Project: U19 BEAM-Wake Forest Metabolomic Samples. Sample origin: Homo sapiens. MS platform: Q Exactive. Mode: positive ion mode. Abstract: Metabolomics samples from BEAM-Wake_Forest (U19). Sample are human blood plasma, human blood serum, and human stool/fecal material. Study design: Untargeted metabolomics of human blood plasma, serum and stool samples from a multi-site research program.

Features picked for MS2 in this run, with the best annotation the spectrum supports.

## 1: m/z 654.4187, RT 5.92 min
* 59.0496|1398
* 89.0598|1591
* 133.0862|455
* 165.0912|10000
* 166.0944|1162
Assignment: Fragment formulas: 165.0912 C10H13O2+, 59.0496 C3H7O+. C35H60NO10+; most likely C35H56O10 as [M+NH4]+. No structure assigned. Class: Prenol lipids. (p = 0.96)

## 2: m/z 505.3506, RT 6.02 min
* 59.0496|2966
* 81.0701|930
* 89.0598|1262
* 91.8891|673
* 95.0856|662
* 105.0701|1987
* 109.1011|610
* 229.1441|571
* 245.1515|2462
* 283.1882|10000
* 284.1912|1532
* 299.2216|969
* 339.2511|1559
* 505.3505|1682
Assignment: C28H50NaO6+; most likely C28H50O6 as [M+Na]+. No structure assigned. Another ion of the same compound would help confirm this. (p = 0.90)

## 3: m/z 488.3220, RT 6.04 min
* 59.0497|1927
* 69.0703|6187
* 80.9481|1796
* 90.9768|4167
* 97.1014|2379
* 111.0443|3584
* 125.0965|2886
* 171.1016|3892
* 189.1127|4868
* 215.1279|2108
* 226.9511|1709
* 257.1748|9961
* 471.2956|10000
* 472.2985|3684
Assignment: C25H46NO8+; most likely C25H42O8 as [M+NH4]+. No structure assigned. (p = 0.92).
Candidates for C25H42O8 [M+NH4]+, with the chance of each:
- CC1(C)COC(=O)CCCCCCCC(=O)OCC(C)(C)COC(=O)CCCCC(=O)OC1 (in silico) (0.10)
- not listed (0.90)

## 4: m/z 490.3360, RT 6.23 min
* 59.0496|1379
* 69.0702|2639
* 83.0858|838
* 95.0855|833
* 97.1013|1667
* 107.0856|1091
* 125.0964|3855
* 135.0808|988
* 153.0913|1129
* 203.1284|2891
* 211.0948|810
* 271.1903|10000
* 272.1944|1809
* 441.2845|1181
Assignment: Fragment formulas: 271.1903 C15H27O4+, 125.0964 C8H13O+. C25H48NO8+; most likely C25H44O8 as [M+NH4]+. No structure assigned. Class: Fatty Acyls. (p = 0.95).
Candidates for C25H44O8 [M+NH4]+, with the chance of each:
- COC(=O)CCCCCCCC(=O)OCC(C)(C)COC(=O)CCCCCCCC(=O)OC (in silico) (0.17)
- not listed (0.83)

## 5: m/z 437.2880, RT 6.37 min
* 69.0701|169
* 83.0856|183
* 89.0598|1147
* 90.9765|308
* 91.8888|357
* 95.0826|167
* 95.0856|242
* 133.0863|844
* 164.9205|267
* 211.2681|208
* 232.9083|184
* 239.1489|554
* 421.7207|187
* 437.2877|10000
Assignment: C23H42NaO6+; most likely C23H42O6 as [M+Na]+. No structure assigned. Class: Fatty Acyls. Another ion of the same compound would help confirm this. (p = 0.93)

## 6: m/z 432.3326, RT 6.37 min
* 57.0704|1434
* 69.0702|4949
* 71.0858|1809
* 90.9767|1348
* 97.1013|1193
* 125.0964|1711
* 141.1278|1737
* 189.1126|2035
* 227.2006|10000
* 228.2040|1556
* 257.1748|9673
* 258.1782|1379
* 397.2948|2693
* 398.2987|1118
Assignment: Main product ions: 397.2948 C23H41O5+, 257.1748 C14H25O4+, 227.2006 C14H27O2+, 189.1126 C9H17O4+, 71.0858 C5H11+, 69.0702 C5H9+. C23H46NO6+; most likely C23H42O6 as [M+NH4]+. No structure assigned. Class: Fatty Acyls. (p = 1.00).
Candidates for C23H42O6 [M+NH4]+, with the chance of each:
- CCCCCCCCC(=O)OCC(C)(C)COC(=O)CCCCCCCC(=O)O (in silico) (0.17)
- not listed (0.83)

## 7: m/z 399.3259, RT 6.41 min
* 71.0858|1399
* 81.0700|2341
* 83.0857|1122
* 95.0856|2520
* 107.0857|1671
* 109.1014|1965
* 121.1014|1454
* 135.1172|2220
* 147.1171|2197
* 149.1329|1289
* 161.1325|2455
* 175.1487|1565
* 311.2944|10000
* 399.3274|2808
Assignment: Fragment formulas: 311.2944 C20H39O2+, 161.1325 C12H17+, 95.0856 C7H11+. The ion is C27H43O2+. (p = 0.98)

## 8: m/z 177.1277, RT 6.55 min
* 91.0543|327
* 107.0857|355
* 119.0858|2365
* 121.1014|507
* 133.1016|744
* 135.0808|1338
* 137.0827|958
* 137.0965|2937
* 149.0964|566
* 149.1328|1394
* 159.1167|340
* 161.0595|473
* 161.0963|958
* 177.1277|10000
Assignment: The ion is C12H17O+. (p = 0.99)

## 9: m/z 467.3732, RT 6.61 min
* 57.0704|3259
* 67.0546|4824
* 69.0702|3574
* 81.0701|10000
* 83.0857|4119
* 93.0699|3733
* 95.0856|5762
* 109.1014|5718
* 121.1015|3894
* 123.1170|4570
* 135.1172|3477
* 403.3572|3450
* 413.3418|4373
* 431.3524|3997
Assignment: Assigned ions: 95.0856 C7H11+, 81.0701 C6H9+. The ion is C28H51O5+. (p = 0.99)

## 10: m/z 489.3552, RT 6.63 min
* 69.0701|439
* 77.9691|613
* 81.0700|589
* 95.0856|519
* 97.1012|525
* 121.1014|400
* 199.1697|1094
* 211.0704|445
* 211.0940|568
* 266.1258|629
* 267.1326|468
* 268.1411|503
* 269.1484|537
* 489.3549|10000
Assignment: The ion is C28H50NaO5+. Another ion of the same compound would help confirm this. (p = 0.97)

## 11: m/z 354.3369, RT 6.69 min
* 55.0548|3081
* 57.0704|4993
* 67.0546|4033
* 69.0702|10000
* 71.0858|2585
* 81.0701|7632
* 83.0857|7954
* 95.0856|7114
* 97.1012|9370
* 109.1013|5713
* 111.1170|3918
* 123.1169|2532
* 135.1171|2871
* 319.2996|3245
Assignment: Peaks explained: 109.1013 C8H13+, 97.1012 C7H13+, 95.0856 C7H11+, 83.0857 C6H11+, 81.0701 C6H9+, 69.0702 C5H9+. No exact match. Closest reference: FA 22:1 amide ([M+H]+ 338.3417), shifted by +15.9949 (+O). 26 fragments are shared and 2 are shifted. So [M+H]+ of C22H43NO2. The scaffold is a hypothesis.

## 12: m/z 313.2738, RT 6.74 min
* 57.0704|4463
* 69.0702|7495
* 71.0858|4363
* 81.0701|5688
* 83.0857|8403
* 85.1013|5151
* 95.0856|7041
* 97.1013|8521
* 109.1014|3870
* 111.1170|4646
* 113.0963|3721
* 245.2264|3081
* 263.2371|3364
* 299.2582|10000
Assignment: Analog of Methyl 12-hydroxyoctadecanoate (CCCCCCC(O)CCCCCCCCCCC(=O)OC); mass difference -2.0157, -H2. (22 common, 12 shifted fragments) That gives C19H36O3 ([M+H]+). Most simply two fewer hydrogens (one more ring or double bond), position undetermined. The link is tentative.
